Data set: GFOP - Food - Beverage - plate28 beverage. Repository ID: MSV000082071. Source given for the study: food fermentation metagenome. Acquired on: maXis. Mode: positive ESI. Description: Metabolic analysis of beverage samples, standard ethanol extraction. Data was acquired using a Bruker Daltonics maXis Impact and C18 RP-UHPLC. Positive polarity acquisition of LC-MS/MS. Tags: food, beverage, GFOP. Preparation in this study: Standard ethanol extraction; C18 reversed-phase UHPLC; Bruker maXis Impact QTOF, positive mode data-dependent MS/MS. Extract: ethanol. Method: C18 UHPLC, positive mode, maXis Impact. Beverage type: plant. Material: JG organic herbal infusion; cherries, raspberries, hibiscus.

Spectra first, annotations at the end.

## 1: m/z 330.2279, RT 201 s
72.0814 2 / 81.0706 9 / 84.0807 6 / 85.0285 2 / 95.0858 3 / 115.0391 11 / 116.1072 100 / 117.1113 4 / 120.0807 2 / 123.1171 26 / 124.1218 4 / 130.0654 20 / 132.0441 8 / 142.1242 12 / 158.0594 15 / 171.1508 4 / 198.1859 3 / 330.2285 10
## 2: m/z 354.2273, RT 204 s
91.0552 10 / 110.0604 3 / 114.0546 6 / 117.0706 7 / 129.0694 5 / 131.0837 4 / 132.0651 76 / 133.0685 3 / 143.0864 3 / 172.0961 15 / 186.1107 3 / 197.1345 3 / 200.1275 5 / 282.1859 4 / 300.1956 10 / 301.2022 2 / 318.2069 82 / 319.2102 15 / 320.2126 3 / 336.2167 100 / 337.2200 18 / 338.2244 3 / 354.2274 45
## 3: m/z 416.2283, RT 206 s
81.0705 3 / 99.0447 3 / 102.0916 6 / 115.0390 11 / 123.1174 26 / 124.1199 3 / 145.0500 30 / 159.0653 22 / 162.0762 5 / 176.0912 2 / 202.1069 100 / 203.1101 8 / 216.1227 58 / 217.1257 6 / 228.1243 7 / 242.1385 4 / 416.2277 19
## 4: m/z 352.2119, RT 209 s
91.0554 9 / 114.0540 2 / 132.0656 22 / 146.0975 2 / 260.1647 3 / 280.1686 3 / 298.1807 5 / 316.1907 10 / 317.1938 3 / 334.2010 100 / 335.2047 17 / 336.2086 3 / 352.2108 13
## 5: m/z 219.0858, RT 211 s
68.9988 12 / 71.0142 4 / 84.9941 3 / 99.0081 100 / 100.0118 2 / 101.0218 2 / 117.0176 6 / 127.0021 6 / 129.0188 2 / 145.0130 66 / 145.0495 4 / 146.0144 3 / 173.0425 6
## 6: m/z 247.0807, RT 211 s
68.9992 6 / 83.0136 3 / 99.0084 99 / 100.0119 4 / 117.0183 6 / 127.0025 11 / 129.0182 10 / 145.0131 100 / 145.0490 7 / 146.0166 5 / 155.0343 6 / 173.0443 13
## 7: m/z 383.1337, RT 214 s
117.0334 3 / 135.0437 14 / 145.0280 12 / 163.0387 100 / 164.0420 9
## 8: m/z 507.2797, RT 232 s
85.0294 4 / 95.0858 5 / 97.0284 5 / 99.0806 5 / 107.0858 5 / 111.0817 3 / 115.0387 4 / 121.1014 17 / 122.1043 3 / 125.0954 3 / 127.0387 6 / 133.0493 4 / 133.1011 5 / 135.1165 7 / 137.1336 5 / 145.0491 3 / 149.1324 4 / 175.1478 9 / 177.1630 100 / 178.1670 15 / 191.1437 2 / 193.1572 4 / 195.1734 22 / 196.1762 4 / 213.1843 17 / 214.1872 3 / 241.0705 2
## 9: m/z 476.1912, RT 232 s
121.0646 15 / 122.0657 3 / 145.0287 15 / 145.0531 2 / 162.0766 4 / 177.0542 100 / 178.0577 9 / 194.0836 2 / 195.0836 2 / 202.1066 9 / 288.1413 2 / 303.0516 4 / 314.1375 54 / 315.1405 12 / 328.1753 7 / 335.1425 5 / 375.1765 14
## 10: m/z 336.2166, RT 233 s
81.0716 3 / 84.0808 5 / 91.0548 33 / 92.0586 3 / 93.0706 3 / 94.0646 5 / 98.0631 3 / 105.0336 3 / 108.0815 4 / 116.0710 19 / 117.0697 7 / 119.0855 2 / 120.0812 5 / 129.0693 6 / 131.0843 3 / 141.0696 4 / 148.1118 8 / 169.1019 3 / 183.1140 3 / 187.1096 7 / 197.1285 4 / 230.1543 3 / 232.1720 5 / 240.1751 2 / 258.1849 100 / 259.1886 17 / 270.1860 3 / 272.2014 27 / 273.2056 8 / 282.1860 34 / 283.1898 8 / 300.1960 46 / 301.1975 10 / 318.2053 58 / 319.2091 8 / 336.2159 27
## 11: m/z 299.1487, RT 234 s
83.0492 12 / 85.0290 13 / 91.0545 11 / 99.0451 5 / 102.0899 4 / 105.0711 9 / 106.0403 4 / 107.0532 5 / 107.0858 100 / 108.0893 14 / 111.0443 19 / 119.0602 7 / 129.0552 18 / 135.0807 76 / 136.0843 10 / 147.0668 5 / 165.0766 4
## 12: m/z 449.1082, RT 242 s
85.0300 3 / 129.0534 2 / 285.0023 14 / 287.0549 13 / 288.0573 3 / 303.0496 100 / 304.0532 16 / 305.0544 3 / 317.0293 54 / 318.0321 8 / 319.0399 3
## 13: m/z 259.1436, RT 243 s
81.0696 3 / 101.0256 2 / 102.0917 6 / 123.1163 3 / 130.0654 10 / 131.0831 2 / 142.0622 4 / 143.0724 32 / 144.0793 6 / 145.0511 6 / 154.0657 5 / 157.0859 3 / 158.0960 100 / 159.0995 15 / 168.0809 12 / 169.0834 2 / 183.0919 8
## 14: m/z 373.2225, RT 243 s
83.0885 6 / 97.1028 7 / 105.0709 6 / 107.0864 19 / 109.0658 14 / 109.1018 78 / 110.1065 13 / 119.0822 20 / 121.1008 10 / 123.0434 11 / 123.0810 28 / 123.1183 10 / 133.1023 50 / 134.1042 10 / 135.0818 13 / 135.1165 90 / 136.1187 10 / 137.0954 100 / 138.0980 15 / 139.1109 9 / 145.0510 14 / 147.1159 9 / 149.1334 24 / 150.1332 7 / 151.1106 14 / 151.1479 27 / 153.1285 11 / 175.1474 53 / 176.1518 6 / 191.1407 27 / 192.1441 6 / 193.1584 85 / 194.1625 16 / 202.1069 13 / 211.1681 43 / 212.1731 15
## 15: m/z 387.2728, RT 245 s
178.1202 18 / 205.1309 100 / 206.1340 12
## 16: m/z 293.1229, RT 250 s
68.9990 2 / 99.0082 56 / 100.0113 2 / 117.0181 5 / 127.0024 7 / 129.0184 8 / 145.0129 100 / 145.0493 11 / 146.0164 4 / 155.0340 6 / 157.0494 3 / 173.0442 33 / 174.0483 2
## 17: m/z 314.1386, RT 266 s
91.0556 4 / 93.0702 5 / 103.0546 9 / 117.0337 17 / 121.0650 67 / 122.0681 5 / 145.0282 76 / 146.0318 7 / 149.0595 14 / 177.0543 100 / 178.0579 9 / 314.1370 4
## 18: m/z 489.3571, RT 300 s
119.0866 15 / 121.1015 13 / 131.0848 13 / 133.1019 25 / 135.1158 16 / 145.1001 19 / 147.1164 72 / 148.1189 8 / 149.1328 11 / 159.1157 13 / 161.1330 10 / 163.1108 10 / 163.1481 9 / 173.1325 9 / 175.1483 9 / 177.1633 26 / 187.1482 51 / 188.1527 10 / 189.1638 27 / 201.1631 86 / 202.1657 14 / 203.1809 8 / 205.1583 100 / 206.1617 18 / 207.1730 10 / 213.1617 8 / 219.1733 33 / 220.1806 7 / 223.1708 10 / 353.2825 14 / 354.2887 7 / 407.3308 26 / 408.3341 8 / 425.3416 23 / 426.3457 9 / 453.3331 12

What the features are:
1 (330.2279): Ion C17H32NO5+, likely [M+H]+ of C17H31NO5; structure open. Likely class: Fatty Acyls.
Structure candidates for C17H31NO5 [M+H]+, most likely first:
  COCCN1C(C)(C)CC(OC(=O)CCCC(=O)O)CC1(C)C (in silico) (9%)
  COCCN1C(C)(C)CC(OC(=O)CCC(=O)OC)CC1(C)C (in silico) (6%)
  something else (85%)
Peak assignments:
  m/z 330.2285 C17H32NO5+ (precursor)
  m/z 158.0594 C10H8NO+
  m/z 132.0441 C8H6NO+
  m/z 130.0654 C9H8N+
  m/z 123.1171 C9H15+
  m/z 116.1072 C6H14NO+
  m/z 115.0391 C5H7O3+
  m/z 84.0807 C5H10N+
  m/z 81.0706 C6H9+
2 (354.2273): Ion C19H32NO5+, likely [M+H]+ of C19H31NO5; structure open. Likely class: Benzene and substituted derivatives.
Peak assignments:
  m/z 354.2274 C19H32NO5+ (precursor)
  m/z 336.2167 C19H30NO4+ (loss of H2O)
  m/z 318.2069 C19H28NO3+ (loss of 2 H2O)
  m/z 300.1956 C19H26NO2+ (loss of 3 H2O)
  m/z 282.1859 C19H24NO+ (loss of H8O4)
  m/z 200.1275 C10H18NO3+
  m/z 172.0961 C8H14NO3+
  m/z 132.0651 C5H10NO3+
  m/z 129.0694 C10H9+
  m/z 117.0706 C9H9+
  m/z 114.0546 C5H8NO2+
3 (416.2283): Ion C20H34NO8+, likely [M+H]+ of C20H33NO8; structure open.
Structure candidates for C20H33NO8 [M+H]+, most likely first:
  COC(=O)CCC(=O)OC1CC(C)(C)N(CCOC(=O)CCC(=O)O)C(C)(C)C1 (in silico) (21%)
  something else (79%)
Peak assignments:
  m/z 416.2277 C20H34NO8+ (precursor)
  m/z 242.1385 C12H20NO4+
  m/z 216.1227 C10H18NO4+
  m/z 202.1069 C9H16NO4+
  m/z 162.0762 C6H12NO4+
  m/z 159.0653 C7H11O4+
  m/z 145.0500 C6H9O4+
  m/z 123.1174 C9H15+
  m/z 115.0390 C5H7O3+
  m/z 102.0916 C5H12NO+
4 (352.2119): Ion C19H30NO5+, likely [M+H]+ of C19H29NO5; structure open.
Peak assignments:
  m/z 352.2108 C19H30NO5+ (precursor)
  m/z 334.2010 C19H28NO4+ (loss of H2O)
  m/z 316.1907 C19H26NO3+ (loss of 2 H2O)
  m/z 298.1807 C19H24NO2+ (loss of 3 H2O)
  m/z 132.0656 C5H10NO3+
5 (219.0858): Ion C9H15O6+, likely [M+H]+ of C9H14O6; structure open.
Peak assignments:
  m/z 145.0130 C5H5O5+ (loss of C4H10O)
  m/z 117.0176 C4H5O4+
  m/z 99.0081 C4H3O3+
6 (247.0807): Ion C10H15O7+, likely [M+H]+ of C10H14O7; structure open.
Structure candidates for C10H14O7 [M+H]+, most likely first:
  diethyl (2S,3R)-3-hydroxy-5-oxooxolane-2,3-dicarboxylate, CCOC(=O)C1OC(=O)CC1(O)C(=O)OCC (10%)
  CCOC(=O)C1CC(O)(C(=O)OCC)C(=O)O1 (in silico) (3%)
  something else (87%)
Peak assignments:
  m/z 173.0443 C7H9O5+ (loss of C3H6O2)
  m/z 155.0343 C7H7O4+ (loss of C3H8O3)
  m/z 145.0490 C6H9O4+
  m/z 145.0131 C5H5O5+
  m/z 129.0182 C5H5O4+
  m/z 127.0025 C5H3O4+
  m/z 117.0183 C4H5O4+
  m/z 99.0084 C4H3O3+
7 (383.1337): Ion C18H23O9+, likely [M+H]+ of C18H22O9; structure open.
Structure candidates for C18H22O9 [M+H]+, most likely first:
  Ethyl chlorogenate, CCOC(=O)C1(O)CC(O)C(O)C(OC(=O)C=Cc2ccc(O)c(O)c2)C1 (44%)
  Ethyl 4-O-caffeoylquinate, CCOC(=O)C1(O)CC(O)C(OC(=O)C=Cc2ccc(O)c(O)c2)C(O)C1 (6%)
  COC(=O)C1(O)CC(O)C(OC(=O)C=Cc2ccc(O)c(OC)c2)C(O)C1 (3%)
  something else (47%)
Peak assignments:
  m/z 163.0387 C9H7O3+
  m/z 145.0280 C9H5O2+
  m/z 135.0437 C8H7O2+
8 (507.2797): The ion is C24H43O11+.
Peak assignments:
  m/z 213.1843 C13H25O2+
  m/z 195.1734 C13H23O+
  m/z 177.1630 C13H21+
  m/z 175.1478 C13H19+
  m/z 149.1324 C11H17+
  m/z 135.1165 C10H15+
  m/z 133.1011 C10H13+
  m/z 127.0387 C6H7O3+
  m/z 121.1014 C9H13+
  m/z 107.0858 C8H11+
  m/z 99.0806 C6H11O+
  m/z 97.0284 C5H5O2+
  m/z 95.0858 C7H11+
9 (476.1912): The ion is C24H30NO9+. Likely class: Organooxygen compounds.
Peak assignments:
  m/z 328.1753 C16H26NO6+
  m/z 202.1066 C9H16NO4+
  m/z 177.0542 C10H9O3+
  m/z 162.0766 C6H12NO4+
  m/z 145.0287 C9H5O2+
  m/z 121.0646 C8H9O+
10 (336.2166): Ion C19H30NO4+, likely [M+H]+ of C19H29NO4; structure open.
Peak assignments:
  m/z 336.2159 C19H30NO4+ (precursor)
  m/z 318.2053 C19H28NO3+ (loss of H2O)
  m/z 300.1960 C19H26NO2+ (loss of 2 H2O)
  m/z 282.1860 C19H24NO+ (loss of 3 H2O)
  m/z 272.2014 C18H26NO+ (loss of CH2O2 + H2O)
  m/z 258.1849 C17H24NO+ (loss of C2H6O3)
  m/z 148.1118 C10H14N+
  m/z 141.0696 C11H9+
  m/z 129.0693 C10H9+
  m/z 120.0812 C8H10N+
  m/z 117.0697 C9H9+
  m/z 116.0710 C5H10NO2+
  m/z 108.0815 C7H10N+
  m/z 94.0646 C6H8N+
  m/z 91.0548 C7H7+
  m/z 84.0808 C5H10N+
11 (299.1487): Ion C15H23O6+, likely [M+H]+ of C15H22O6; structure open.
Structure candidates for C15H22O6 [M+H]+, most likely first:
  Cc1ccc(C2OCC(O)C(C(O)C(O)CO)O2)cc1C (17%)
  Cc1ccc(C2OC(CO)C(O)C(C(O)CO)O2)cc1C (8%)
  Cc1ccc(C2OCC(O)C(C(O)C(O)CO)O2)c(C)c1 (6%)
  something else (69%)
Peak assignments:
  m/z 135.0807 C9H11O+
  m/z 129.0552 C6H9O3+
  m/z 111.0443 C6H7O2+
  m/z 107.0858 C8H11+
  m/z 91.0545 C7H7+
  m/z 85.0290 C4H5O2+
  m/z 83.0492 C5H7O+
12 (449.1082): The ion is C21H21O11+. Likely class: Flavonoids.
Peak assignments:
  m/z 317.0293 C15H9O8+
  m/z 303.0496 C15H11O7+
  m/z 287.0549 C15H11O6+
13 (259.1436): Ion C15H19N2O2+, likely [M+H]+ of C15H18N2O2; structure open.
Structure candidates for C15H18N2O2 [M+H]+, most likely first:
  CCOC(=O)C1Cc2c([nH]c3ccccc23)C(C)N1 (41%)
  CCOC(=O)C1NCc2[nH]c3ccccc3c2C1C (10%)
  CCOC(=O)C1Cc2c[nH]c3cccc(c23)C(C)N1 (in silico) (3%)
  something else (46%)
Peak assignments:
  m/z 183.0919 C12H11N2+ (loss of C3H8O2)
  m/z 168.0809 C12H10N+ (loss of C3H9NO2)
  m/z 158.0960 C11H12N+
  m/z 154.0657 C11H8N+
  m/z 143.0724 C10H9N+•
  m/z 130.0654 C9H8N+
  m/z 102.0917 C5H12NO+
14 (373.2225): C19H32O7, [M+H]+, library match (level 2). SMILES CC1=C(CCC(C)OC2OC(CO)C(O)C(O)C2O)C(C)(C)CC(=O)C1 The spectrum does not separate it from 2-Cyclohexen-1-one, 3-[3-(beta-D-glucopyranosyloxy)butyl]-2,4,4-trimethyl- (CC(CC=C1C(C)C(=O)CCC1(C)C)OC1OC(CO)C(O)C(O)C1O).
Peak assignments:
  m/z 193.1584 C13H21O+
  m/z 175.1474 C13H19+
  m/z 151.1479 C11H19+
  m/z 147.1159 C11H15+
  m/z 139.1109 C9H15O+
  m/z 137.0954 C9H13O+
  m/z 135.1165 C10H15+
  m/z 123.0810 C8H11O+
  m/z 121.1008 C9H13+
  m/z 109.1018 C8H13+
  m/z 107.0864 C8H11+
15 (387.2728): The ion is C20H36N4NaO2+.
Peak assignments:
  m/z 205.1309 C10H18N2NaO+
  m/z 178.1202 C9H17NNaO+
16 (293.1229): Ion C12H21O8+, likely [M+H]+ of C12H20O8; structure open.
Structure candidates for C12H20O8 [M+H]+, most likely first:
  triethyl (1S,2R)-1,2-dihydroxypropane-1,2,3-tricarboxylate, CCOC(=O)CC(O)(C(=O)OCC)C(O)C(=O)OCC (in silico) (4%)
  C=C(OOCC)C(O)(C(=O)OCC)C(O)C(=O)OCC (4%)
  triethyl 2-hydroperoxypropane-1,2,3-tricarboxylate, CCOC(=O)CC(CC(=O)OCC)(OO)C(=O)OCC (3%)
  something else (89%)
Peak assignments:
  m/z 173.0442 C7H9O5+
  m/z 155.0340 C7H7O4+
  m/z 145.0493 C6H9O4+
  m/z 145.0129 C5H5O5+
  m/z 129.0184 C5H5O4+
  m/z 127.0024 C5H3O4+
  m/z 117.0181 C4H5O4+
  m/z 99.0082 C4H3O3+
17 (314.1386): feruloyltyramine, C18H19NO4, [M+H]+, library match (level 2). SMILES COc1cc(C=CC(=O)NCCc2ccc(O)cc2)ccc1O. (Phenols).
Peak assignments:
  m/z 314.1370 C18H20NO4+ (precursor)
  m/z 177.0543 C10H9O3+ feruloyl acylium
  m/z 149.0595 C9H9O2+ from *C=Cc1ccc(O)c(OC)c1
  m/z 145.0282 C9H5O2+
  m/z 121.0650 C8H9O+ from *CCc1ccc(O)cc1
  m/z 117.0337 C8H5O+
  m/z 103.0546 C8H7+
  m/z 93.0702 C7H9+
18 (489.3571): euscaphic acid, CC1CCC2(C(=O)O)CCC3(C)C(=CCC4C5(C)CC(O)C(O)C(C)(C)C5CCC43C)C2C1(C)O or a close isomer (C30H48O5, [M+H]+). Likely class: Prenol lipids.
Structure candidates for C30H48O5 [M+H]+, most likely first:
  euscaphic acid, CC1CCC2(C(=O)O)CCC3(C)C(=CCC4C5(C)CC(O)C(O)C(C)(C)C5CCC43C)C2C1(C)O (50%)
  arjunic acid, CC1(C)CCC2(C(=O)O)CCC3(C)C(=CCC4C5(C)CC(O)C(O)C(C)(C)C5CCC43C)C2C1O (7%)
  CC(C(=O)O)C1(O)CCC2C3=CCC4C5(C)CC(O)C(O)C(C)(C)C5CCC4(C)C3(C)CCC21C (4%)
  CC1(C)CCC2(C(=O)O)CCC3(C)C(=CCC4C5(C)CC(O)C(O)C(C)(C)C5CCC43C)C2(O)C1 (4%)
  something else (35%)
Peak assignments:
  m/z 425.3416 C29H45O2+ (loss of CH2O2 + H2O)
  m/z 407.3308 C29H43O+ (loss of CH6O4)
  m/z 219.1733 C15H23O+
  m/z 205.1583 C14H21O+
  m/z 201.1631 C15H21+
  m/z 189.1638 C14H21+
  m/z 187.1482 C14H19+
  m/z 177.1633 C13H21+
  m/z 175.1483 C13H19+
  m/z 173.1325 C13H17+
  m/z 163.1481 C12H19+
  m/z 163.1108 C11H15O+
  m/z 161.1330 C12H17+
  m/z 149.1328 C11H17+
  m/z 147.1164 C11H15+
  m/z 135.1158 C10H15+
  m/z 133.1019 C10H13+
  m/z 131.0848 C10H11+
  m/z 121.1015 C9H13+
